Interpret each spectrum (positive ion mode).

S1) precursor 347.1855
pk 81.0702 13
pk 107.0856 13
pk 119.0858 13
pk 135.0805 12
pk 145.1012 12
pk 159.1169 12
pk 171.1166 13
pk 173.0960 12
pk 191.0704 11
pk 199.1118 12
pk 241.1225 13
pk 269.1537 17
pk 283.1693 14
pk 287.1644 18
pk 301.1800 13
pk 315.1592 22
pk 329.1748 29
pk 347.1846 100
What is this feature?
Composition C20H27O5+; not identified further. Eluted at 7.9 min.
Annotated peaks: 347.1846: precursor; 329.1748: C20H25O4+; 315.1592: C19H23O4+; 301.1800: C19H25O3+; 287.1644: C18H23O3+; 283.1693: C19H23O2+; 269.1537: C18H21O2+; 241.1225: C16H17O2+; 199.1118: C14H15O+; 191.0704: C11H11O3+; 173.0960: C12H13O+; 171.1166: C13H15+; 159.1169: C12H15+; 145.1012: C11H13+; 135.0805: C9H11O+; 119.0858: C9H11+; 107.0856: C8H11+; 81.0702: C6H9+

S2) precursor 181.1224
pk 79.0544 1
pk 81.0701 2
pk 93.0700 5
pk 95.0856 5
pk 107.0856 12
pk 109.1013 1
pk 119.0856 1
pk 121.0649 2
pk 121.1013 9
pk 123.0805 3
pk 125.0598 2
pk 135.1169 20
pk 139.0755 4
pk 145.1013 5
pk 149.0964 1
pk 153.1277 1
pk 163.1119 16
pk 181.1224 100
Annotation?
Neutral formula C11H16O2 ([M+H]+); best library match Dihydroactinidiolide, SMILES CC1(C)CCCC2(C)OC(=O)C=C12. Eluted at 7.8 min.
Annotated peaks: 181.1224: precursor; 163.1119: C11H15O+; 153.1277: C10H17O+; 145.1013: C11H13+; 139.0755: C8H11O2+; 135.1169: C10H15+; 125.0598: C7H9O2+; 123.0805: C8H11O+; 121.1013: C9H13+; 121.0649: C8H9O+; 119.0856: C9H11+; 109.1013: C8H13+; 107.0856: C8H11+; 95.0856: C7H11+; 93.0700: C7H9+; 81.0701: C6H9+; 79.0544: C6H7+

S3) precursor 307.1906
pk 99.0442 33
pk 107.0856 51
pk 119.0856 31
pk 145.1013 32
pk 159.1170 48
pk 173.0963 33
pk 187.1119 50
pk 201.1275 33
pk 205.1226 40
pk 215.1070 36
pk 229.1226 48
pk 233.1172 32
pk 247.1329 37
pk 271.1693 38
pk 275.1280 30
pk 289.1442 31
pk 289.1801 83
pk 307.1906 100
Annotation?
Composition C18H27O4+; not identified further. Eluted at 7.8 min.
Annotated peaks: 307.1906: precursor; 289.1801: C18H25O3+; 271.1693: C18H23O2+; 247.1329: C15H19O3+; 233.1172: C14H17O3+; 229.1226: C15H17O2+; 205.1226: C13H17O2+; 201.1275: C14H17O+; 187.1119: C13H15O+; 173.0963: C12H13O+; 159.1170: C12H15+; 145.1013: C11H13+; 119.0856: C9H11+; 107.0856: C8H11+; 99.0442: C5H7O2+

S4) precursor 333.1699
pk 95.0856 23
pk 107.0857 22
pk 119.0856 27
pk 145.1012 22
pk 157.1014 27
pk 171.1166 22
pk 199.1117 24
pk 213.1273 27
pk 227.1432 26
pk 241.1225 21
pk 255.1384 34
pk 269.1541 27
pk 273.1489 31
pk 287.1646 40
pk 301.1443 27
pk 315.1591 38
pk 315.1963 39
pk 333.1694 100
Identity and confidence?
Composition C19H25O5+; not identified further. Eluted at 7.9 min.
Annotated peaks: 333.1694: precursor; 315.1591: C19H23O4+; 301.1443: C18H21O4+; 287.1646: C18H23O3+; 273.1489: C17H21O3+; 269.1541: C18H21O2+; 255.1384: C17H19O2+; 241.1225: C16H17O2+; 227.1432: C16H19O+; 213.1273: C15H17O+; 199.1117: C14H15O+; 171.1166: C13H15+; 157.1014: C12H13+; 145.1012: C11H13+; 119.0856: C9H11+; 107.0857: C8H11+; 95.0856: C7H11+

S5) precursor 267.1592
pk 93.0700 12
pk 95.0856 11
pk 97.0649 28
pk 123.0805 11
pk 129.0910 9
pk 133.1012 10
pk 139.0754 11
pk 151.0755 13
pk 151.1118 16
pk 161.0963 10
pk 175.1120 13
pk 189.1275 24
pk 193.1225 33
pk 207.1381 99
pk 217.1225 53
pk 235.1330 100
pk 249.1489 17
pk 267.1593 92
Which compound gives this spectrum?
Composition C15H23O4+; not identified further. Eluted at 7.6 min.
Annotated peaks: 267.1593: precursor; 249.1489: C15H21O3+; 235.1330: C14H19O3+; 217.1225: C14H17O2+; 207.1381: C13H19O2+; 193.1225: C12H17O2+; 189.1275: C13H17O+; 175.1120: C12H15O+; 161.0963: C11H13O+; 151.1118: C10H15O+; 151.0755: C9H11O2+; 139.0754: C8H11O2+; 133.1012: C10H13+; 129.0910: C7H13O2+; 123.0805: C8H11O+; 97.0649: C6H9O+; 95.0856: C7H11+; 93.0700: C7H9+

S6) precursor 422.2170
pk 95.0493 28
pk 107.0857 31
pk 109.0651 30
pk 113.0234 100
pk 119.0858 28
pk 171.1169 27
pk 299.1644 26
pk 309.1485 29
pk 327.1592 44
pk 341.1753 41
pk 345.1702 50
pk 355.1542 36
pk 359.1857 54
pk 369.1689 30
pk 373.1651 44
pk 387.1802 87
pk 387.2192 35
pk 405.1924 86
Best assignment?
Likely formula C22H28O7 ([M+NH4]+, ion C22H32NO7+). Eluted at 7.7 min.
Annotated peaks: 405.1924: C22H29O7+; 387.1802: C22H27O6+; 373.1651: C21H25O6+; 359.1857: C21H27O5+; 355.1542: C21H23O5+; 345.1702: C20H25O5+; 341.1753: C21H25O4+; 327.1592: C20H23O4+; 309.1485: C20H21O3+; 299.1644: C19H23O3+; 171.1169: C13H15+; 119.0858: C9H11+; 113.0234: C5H5O3+; 109.0651: C7H9O+; 107.0857: C8H11+; 95.0493: C6H7O+

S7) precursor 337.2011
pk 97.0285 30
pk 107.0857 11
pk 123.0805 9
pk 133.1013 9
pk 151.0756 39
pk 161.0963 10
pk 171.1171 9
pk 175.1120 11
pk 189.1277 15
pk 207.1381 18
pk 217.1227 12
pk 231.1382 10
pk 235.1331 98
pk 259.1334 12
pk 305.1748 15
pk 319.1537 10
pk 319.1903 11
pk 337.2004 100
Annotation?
Composition C19H29O5+; not identified further. Eluted at 7.9 min.
Annotated peaks: 337.2004: precursor; 319.1903: C19H27O4+; 305.1748: C18H25O4+; 259.1334: C16H19O3+; 235.1331: C14H19O3+; 231.1382: C15H19O2+; 217.1227: C14H17O2+; 207.1381: C13H19O2+; 189.1277: C13H17O+; 175.1120: C12H15O+; 171.1171: C13H15+; 161.0963: C11H13O+; 151.0756: C9H11O2+; 133.1013: C10H13+; 123.0805: C8H11O+; 107.0857: C8H11+; 97.0285: C5H5O2+

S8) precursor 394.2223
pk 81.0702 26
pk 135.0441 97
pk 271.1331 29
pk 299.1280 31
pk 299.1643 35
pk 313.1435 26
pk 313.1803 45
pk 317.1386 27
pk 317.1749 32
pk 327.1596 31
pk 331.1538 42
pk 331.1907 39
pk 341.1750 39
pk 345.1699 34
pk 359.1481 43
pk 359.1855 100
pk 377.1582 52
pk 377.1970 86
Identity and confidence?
Likely formula C21H28O6 ([M+NH4]+, ion C21H32NO6+). Eluted at 7.6 min.
Annotated peaks: 377.1970: C21H29O6+; 359.1855: C21H27O5+; 345.1699: C20H25O5+; 341.1750: C21H25O4+; 331.1907: C20H27O4+; 331.1538: C19H23O5+; 327.1596: C20H23O4+; 317.1749: C19H25O4+; 317.1386: C18H21O5+; 313.1803: C20H25O3+; 313.1435: C19H21O4+; 299.1643: C19H23O3+; 299.1280: C18H19O4+; 135.0441: C8H7O2+; 81.0702: C6H9+

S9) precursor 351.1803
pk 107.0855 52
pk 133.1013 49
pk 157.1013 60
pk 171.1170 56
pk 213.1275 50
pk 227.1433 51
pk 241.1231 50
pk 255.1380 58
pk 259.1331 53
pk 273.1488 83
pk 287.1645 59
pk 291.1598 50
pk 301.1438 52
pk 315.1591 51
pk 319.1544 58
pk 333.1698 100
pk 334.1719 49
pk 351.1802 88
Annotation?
Composition C19H27O6+; not identified further. Eluted at 7.5 min.
Annotated peaks: 351.1802: precursor; 333.1698: C19H25O5+; 319.1544: C18H23O5+; 315.1591: C19H23O4+; 301.1438: C18H21O4+; 291.1598: C17H23O4+; 287.1645: C18H23O3+; 273.1488: C17H21O3+; 259.1331: C16H19O3+; 255.1380: C17H19O2+; 241.1231: C16H17O2+; 227.1433: C16H19O+; 213.1275: C15H17O+; 171.1170: C13H15+; 157.1013: C12H13+; 133.1013: C10H13+; 107.0855: C8H11+

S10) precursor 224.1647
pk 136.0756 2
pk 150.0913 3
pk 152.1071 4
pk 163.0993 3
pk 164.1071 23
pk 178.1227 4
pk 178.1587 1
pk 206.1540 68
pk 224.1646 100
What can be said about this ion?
Composition C13H22NO2+; not identified further. Eluted at 7.8 min.
Annotated peaks: 224.1646: precursor; 206.1540: C13H20NO+; 178.1227: C11H16NO+; 164.1071: C10H14NO+; 152.1071: C9H14NO+; 150.0913: C9H12NO+

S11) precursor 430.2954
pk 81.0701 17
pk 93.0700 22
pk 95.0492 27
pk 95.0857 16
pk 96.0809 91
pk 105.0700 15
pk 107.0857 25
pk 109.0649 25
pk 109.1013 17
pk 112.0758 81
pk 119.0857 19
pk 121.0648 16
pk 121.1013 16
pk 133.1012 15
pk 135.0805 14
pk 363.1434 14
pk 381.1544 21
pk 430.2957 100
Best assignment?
Composition C26H40NO4+; not identified further. Eluted at 7.7 min.
Annotated peaks: 430.2957: precursor; 135.0805: C9H11O+; 133.1012: C10H13+; 121.1013: C9H13+; 121.0648: C8H9O+; 119.0857: C9H11+; 112.0758: C6H10NO+; 109.1013: C8H13+; 109.0649: C7H9O+; 107.0857: C8H11+; 105.0700: C8H9+; 96.0809: C6H10N+; 95.0857: C7H11+; 95.0492: C6H7O+; 93.0700: C7H9+; 81.0701: C6H9+

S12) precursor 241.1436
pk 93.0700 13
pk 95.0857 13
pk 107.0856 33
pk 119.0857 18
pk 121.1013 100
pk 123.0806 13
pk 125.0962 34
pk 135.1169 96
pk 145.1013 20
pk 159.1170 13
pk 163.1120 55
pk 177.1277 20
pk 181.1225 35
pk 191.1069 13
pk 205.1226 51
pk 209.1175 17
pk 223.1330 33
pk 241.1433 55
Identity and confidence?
Likely formula C13H20O4 ([M+H]+, ion C13H21O4+). Eluted at 8.0 min.
Annotated peaks: 241.1433: precursor; 223.1330: C13H19O3+; 209.1175: C12H17O3+; 205.1226: C13H17O2+; 191.1069: C12H15O2+; 181.1225: C11H17O2+; 177.1277: C12H17O+; 163.1120: C11H15O+; 159.1170: C12H15+; 145.1013: C11H13+; 135.1169: C10H15+; 125.0962: C8H13O+; 123.0806: C8H11O+; 121.1013: C9H13+; 119.0857: C9H11+; 107.0856: C8H11+; 95.0857: C7H11+; 93.0700: C7H9+

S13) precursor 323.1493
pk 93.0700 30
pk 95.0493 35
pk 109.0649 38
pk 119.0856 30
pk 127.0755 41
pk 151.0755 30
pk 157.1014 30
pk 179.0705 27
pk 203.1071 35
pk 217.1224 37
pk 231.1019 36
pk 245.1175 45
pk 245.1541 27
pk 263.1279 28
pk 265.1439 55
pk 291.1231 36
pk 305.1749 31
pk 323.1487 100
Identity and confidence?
Composition C17H23O6+; not identified further. Eluted at 7.5 min.
Annotated peaks: 323.1487: precursor; 291.1231: C16H19O5+; 265.1439: C15H21O4+; 263.1279: C15H19O4+; 245.1541: C16H21O2+; 245.1175: C15H17O3+; 231.1019: C14H15O3+; 217.1224: C14H17O2+; 203.1071: C13H15O2+; 179.0705: C10H11O3+; 157.1014: C12H13+; 151.0755: C9H11O2+; 127.0755: C7H11O2+; 119.0856: C9H11+; 109.0649: C7H9O+; 95.0493: C6H7O+; 93.0700: C7H9+

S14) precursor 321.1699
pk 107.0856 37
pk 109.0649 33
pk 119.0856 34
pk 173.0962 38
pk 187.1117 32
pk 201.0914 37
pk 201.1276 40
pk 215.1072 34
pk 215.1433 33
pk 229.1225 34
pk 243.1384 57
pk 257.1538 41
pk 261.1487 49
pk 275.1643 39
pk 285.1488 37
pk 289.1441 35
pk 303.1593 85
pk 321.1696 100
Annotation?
Composition C18H25O5+; not identified further. Eluted at 7.7 min.
Annotated peaks: 321.1696: precursor; 303.1593: C18H23O4+; 289.1441: C17H21O4+; 285.1488: C18H21O3+; 275.1643: C17H23O3+; 261.1487: C16H21O3+; 257.1538: C17H21O2+; 243.1384: C16H19O2+; 229.1225: C15H17O2+; 215.1433: C15H19O+; 215.1072: C14H15O2+; 201.1276: C14H17O+; 201.0914: C13H13O2+; 187.1117: C13H15O+; 173.0962: C12H13O+; 119.0856: C9H11+; 109.0649: C7H9O+; 107.0856: C8H11+

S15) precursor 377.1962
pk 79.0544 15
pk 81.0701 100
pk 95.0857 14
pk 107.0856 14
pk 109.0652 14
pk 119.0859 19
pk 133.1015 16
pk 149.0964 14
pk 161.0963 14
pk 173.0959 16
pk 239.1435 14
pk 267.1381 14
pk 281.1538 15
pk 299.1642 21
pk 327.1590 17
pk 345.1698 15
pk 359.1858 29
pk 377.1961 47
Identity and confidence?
Composition C21H29O6+; not identified further. Eluted at 8.0 min.
Annotated peaks: 377.1961: precursor; 359.1858: C21H27O5+; 345.1698: C20H25O5+; 327.1590: C20H23O4+; 299.1642: C19H23O3+; 281.1538: C19H21O2+; 267.1381: C18H19O2+; 239.1435: C17H19O+; 173.0959: C12H13O+; 161.0963: C11H13O+; 149.0964: C10H13O+; 133.1015: C10H13+; 119.0859: C9H11+; 109.0652: C7H9O+; 107.0856: C8H11+; 95.0857: C7H11+; 81.0701: C6H9+; 79.0544: C6H7+

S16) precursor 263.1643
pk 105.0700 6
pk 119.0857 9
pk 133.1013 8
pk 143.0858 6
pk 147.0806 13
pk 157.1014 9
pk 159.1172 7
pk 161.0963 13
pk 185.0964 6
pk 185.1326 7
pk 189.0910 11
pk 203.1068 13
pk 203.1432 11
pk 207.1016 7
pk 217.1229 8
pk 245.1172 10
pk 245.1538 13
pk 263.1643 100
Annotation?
Composition C16H23O3+; not identified further. Eluted at 7.5 min.
Annotated peaks: 263.1643: precursor; 245.1538: C16H21O2+; 217.1229: C14H17O2+; 207.1016: C12H15O3+; 203.1432: C14H19O+; 203.1068: C13H15O2+; 189.0910: C12H13O2+; 185.1326: C14H17+; 185.0964: C13H13O+; 161.0963: C11H13O+; 159.1172: C12H15+; 157.1014: C12H13+; 147.0806: C10H11O+; 143.0858: C11H11+; 133.1013: C10H13+; 119.0857: C9H11+; 105.0700: C8H9+

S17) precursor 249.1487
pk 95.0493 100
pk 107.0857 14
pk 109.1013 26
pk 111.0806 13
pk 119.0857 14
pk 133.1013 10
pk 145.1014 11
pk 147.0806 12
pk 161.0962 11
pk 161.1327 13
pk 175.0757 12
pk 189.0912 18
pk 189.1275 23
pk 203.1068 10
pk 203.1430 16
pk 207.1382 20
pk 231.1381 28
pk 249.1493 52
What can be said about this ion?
Likely formula C15H20O3 ([M+H]+, ion C15H21O3+). Eluted at 7.5 min.
Annotated peaks: 249.1493: precursor; 231.1381: C15H19O2+; 207.1382: C13H19O2+; 203.1430: C14H19O+; 203.1068: C13H15O2+; 189.1275: C13H17O+; 189.0912: C12H13O2+; 175.0757: C11H11O2+; 161.1327: C12H17+; 161.0962: C11H13O+; 147.0806: C10H11O+; 145.1014: C11H13+; 133.1013: C10H13+; 119.0857: C9H11+; 111.0806: C7H11O+; 109.1013: C8H13+; 107.0857: C8H11+; 95.0493: C6H7O+

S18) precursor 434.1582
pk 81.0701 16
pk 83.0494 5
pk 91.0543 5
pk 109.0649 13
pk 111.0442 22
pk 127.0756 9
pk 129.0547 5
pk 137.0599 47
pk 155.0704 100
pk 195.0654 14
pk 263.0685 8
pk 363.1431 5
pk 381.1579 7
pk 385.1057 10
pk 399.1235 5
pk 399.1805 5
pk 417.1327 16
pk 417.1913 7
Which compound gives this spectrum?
Likely formula C19H25ClO8 ([M+NH4]+, ion C19H29ClNO8+). Eluted at 7.7 min.
Annotated peaks: 417.1327: C19H26ClO8+; 385.1057: C18H22ClO7+; 263.0685: C11H16ClO5+; 195.0654: C10H11O4+; 155.0704: C8H11O3+; 137.0599: C8H9O2+; 129.0547: C6H9O3+; 127.0756: C7H11O2+; 111.0442: C6H7O2+; 109.0649: C7H9O+; 91.0543: C7H7+; 83.0494: C5H7O+; 81.0701: C6H9+

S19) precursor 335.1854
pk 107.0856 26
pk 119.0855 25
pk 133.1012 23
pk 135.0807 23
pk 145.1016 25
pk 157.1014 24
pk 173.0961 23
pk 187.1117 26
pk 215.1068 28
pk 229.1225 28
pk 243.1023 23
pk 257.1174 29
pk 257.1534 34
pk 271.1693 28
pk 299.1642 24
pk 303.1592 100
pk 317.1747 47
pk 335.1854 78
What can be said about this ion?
Composition C19H27O5+; not identified further. Eluted at 7.7 min.
Annotated peaks: 335.1854: precursor; 317.1747: C19H25O4+; 303.1592: C18H23O4+; 299.1642: C19H23O3+; 271.1693: C18H23O2+; 257.1534: C17H21O2+; 257.1174: C16H17O3+; 229.1225: C15H17O2+; 215.1068: C14H15O2+; 187.1117: C13H15O+; 173.0961: C12H13O+; 157.1014: C12H13+; 145.1016: C11H13+; 135.0807: C9H11O+; 133.1012: C10H13+; 119.0855: C9H11+; 107.0856: C8H11+

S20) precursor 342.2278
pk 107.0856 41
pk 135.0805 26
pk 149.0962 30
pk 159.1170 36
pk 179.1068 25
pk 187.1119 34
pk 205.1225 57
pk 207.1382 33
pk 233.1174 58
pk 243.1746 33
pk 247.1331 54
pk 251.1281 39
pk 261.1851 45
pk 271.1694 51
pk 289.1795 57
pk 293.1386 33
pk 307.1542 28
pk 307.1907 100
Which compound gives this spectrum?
Likely formula C18H28O5 ([M+NH4]+, ion C18H32NO5+). Eluted at 7.8 min.
Annotated peaks: 307.1907: C18H27O4+; 289.1795: C18H25O3+; 271.1694: C18H23O2+; 261.1851: C17H25O2+; 247.1331: C15H19O3+; 243.1746: C17H23O+; 207.1382: C13H19O2+; 187.1119: C13H15O+; 179.1068: C11H15O2+; 159.1170: C12H15+; 149.0962: C10H13O+; 135.0805: C9H11O+; 107.0856: C8H11+

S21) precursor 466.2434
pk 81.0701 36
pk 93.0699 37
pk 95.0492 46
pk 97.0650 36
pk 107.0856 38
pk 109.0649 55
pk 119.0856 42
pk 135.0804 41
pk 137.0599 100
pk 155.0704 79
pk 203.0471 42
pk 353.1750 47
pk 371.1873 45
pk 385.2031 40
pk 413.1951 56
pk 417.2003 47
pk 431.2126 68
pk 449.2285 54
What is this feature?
Likely formula C24H32O8 ([M+NH4]+, ion C24H36NO8+). Eluted at 7.6 min.
Annotated peaks: 413.1951: C24H29O6+; 353.1750: C22H25O4+; 155.0704: C8H11O3+; 137.0599: C8H9O2+; 135.0804: C9H11O+; 119.0856: C9H11+; 109.0649: C7H9O+; 107.0856: C8H11+; 97.0650: C6H9O+; 95.0492: C6H7O+; 93.0699: C7H9+; 81.0701: C6H9+

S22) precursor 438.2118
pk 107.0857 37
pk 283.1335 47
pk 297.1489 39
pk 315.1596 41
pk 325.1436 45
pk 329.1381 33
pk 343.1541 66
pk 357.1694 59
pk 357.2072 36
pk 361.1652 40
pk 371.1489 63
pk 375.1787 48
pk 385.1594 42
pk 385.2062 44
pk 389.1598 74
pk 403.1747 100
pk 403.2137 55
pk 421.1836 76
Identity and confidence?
Likely formula C22H28O8 ([M+NH4]+, ion C22H32NO8+). Likely class: Prenol lipids. Eluted at 7.4 min.
Annotated peaks: 403.1747: C22H27O7+; 389.1598: C21H25O7+; 371.1489: C21H23O6+; 361.1652: C20H25O6+; 357.1694: C21H25O5+; 343.1541: C20H23O5+; 329.1381: C19H21O5+; 325.1436: C20H21O4+; 315.1596: C19H23O4+; 297.1489: C19H21O3+; 107.0857: C8H11+

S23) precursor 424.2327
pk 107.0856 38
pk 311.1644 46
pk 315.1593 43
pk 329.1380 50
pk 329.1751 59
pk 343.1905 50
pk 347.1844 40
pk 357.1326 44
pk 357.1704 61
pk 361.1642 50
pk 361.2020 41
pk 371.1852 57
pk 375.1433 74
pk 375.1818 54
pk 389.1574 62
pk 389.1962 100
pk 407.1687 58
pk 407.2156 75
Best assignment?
Likely formula C22H30O7 ([M+NH4]+, ion C22H34NO7+). Eluted at 7.9 min.
Annotated peaks: 389.1962: C22H29O6+; 375.1818: C21H27O6+; 371.1852: C22H27O5+; 361.2020: C21H29O5+; 361.1642: C20H25O6+; 357.1704: C21H25O5+; 343.1905: C21H27O4+; 329.1751: C20H25O4+; 329.1380: C19H21O5+; 315.1593: C19H23O4+; 311.1644: C20H23O3+; 107.0856: C8H11+

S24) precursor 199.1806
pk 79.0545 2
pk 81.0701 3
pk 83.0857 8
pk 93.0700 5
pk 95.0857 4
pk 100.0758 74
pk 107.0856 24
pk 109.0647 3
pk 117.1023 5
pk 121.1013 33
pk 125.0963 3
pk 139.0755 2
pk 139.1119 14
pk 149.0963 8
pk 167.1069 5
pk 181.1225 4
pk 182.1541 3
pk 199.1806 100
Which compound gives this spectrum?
Likely formula C11H22N2O ([M+H]+, ion C11H23N2O+). Eluted at 7.5 min.
Annotated peaks: 199.1806: precursor; 182.1541: C11H20NO+; 139.1119: C9H15O+; 121.1013: C9H13+; 117.1023: C5H13N2O+; 107.0856: C8H11+; 100.0758: C5H10NO+; 95.0857: C7H11+; 93.0700: C7H9+; 83.0857: C6H11+

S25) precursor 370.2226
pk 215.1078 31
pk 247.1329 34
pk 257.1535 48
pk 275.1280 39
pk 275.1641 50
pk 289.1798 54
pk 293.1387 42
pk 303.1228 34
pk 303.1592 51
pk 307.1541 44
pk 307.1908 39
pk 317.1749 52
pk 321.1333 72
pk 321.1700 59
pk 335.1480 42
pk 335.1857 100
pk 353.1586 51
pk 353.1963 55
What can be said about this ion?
Likely formula C19H28O6 ([M+NH4]+, ion C19H32NO6+). Eluted at 8.0 min.
Annotated peaks: 353.1963: C19H29O6+; 335.1857: C19H27O5+; 321.1700: C18H25O5+; 317.1749: C19H25O4+; 307.1908: C18H27O4+; 307.1541: C17H23O5+; 303.1592: C18H23O4+; 293.1387: C16H21O5+; 289.1798: C18H25O3+; 275.1641: C17H23O3+; 275.1280: C16H19O4+; 257.1535: C17H21O2+

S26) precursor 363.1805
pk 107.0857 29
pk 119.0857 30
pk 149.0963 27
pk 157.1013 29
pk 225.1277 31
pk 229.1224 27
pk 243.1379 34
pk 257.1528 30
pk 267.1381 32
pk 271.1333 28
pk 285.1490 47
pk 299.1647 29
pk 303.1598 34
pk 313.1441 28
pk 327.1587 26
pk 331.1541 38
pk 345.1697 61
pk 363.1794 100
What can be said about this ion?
Composition C20H27O6+; not identified further. Eluted at 8.0 min.
Annotated peaks: 363.1794: precursor; 345.1697: C20H25O5+; 331.1541: C19H23O5+; 327.1587: C20H23O4+; 313.1441: C19H21O4+; 303.1598: C18H23O4+; 299.1647: C19H23O3+; 285.1490: C18H21O3+; 271.1333: C17H19O3+; 267.1381: C18H19O2+; 243.1379: C16H19O2+; 229.1224: C15H17O2+; 225.1277: C16H17O+; 157.1013: C12H13+; 149.0963: C10H13O+; 119.0857: C9H11+; 107.0857: C8H11+

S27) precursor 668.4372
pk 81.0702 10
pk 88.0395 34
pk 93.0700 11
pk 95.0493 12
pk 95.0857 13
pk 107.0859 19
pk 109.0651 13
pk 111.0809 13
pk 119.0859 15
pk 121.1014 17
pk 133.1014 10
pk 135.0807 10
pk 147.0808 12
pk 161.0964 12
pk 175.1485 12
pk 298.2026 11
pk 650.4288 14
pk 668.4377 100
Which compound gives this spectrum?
Composition C36H62NO10+; not identified further. Eluted at 7.8 min.
Annotated peaks: 668.4377: precursor; 650.4288: C36H60NO9+; 175.1485: C13H19+; 161.0964: C11H13O+; 147.0808: C10H11O+; 135.0807: C9H11O+; 133.1014: C10H13+; 121.1014: C9H13+; 119.0859: C9H11+; 111.0809: C7H11O+; 109.0651: C7H9O+; 107.0859: C8H11+; 95.0857: C7H11+; 95.0493: C6H7O+; 93.0700: C7H9+; 88.0395: C3H6NO2+; 81.0702: C6H9+

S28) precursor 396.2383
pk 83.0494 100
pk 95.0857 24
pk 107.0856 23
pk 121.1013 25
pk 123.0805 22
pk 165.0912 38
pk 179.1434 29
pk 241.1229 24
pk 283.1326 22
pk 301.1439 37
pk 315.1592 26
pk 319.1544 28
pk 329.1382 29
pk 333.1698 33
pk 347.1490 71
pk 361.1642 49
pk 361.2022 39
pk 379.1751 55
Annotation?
Likely formula C21H30O6 ([M+NH4]+, ion C21H34NO6+). Eluted at 8.0 min.
Annotated peaks: 361.2022: C21H29O5+; 333.1698: C19H25O5+; 319.1544: C18H23O5+; 315.1592: C19H23O4+; 301.1439: C18H21O4+; 283.1326: C18H19O3+; 179.1434: C12H19O+; 165.0912: C10H13O2+; 123.0805: C8H11O+; 121.1013: C9H13+; 107.0856: C8H11+; 95.0857: C7H11+; 83.0494: C5H7O+

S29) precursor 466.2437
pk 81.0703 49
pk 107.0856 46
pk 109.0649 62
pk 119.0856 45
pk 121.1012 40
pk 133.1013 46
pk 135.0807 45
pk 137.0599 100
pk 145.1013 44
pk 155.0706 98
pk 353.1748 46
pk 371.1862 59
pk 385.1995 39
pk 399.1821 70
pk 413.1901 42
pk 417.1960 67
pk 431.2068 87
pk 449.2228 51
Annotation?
Likely formula C24H32O8 ([M+NH4]+, ion C24H36NO8+). Eluted at 8.0 min.
Annotated peaks: 431.2068: C24H31O7+; 371.1862: C22H27O5+; 353.1748: C22H25O4+; 155.0706: C8H11O3+; 145.1013: C11H13+; 137.0599: C8H9O2+; 135.0807: C9H11O+; 133.1013: C10H13+; 121.1012: C9H13+; 119.0856: C9H11+; 109.0649: C7H9O+; 107.0856: C8H11+; 81.0703: C6H9+

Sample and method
Source given for the study: Ocean Environmental Samples
Instrument: Q Exactive
Study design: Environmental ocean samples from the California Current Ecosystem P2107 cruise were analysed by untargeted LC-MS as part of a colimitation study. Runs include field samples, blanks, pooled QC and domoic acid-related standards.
Run details: method: Q Exactive
Study: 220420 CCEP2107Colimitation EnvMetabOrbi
Tags: Ocean
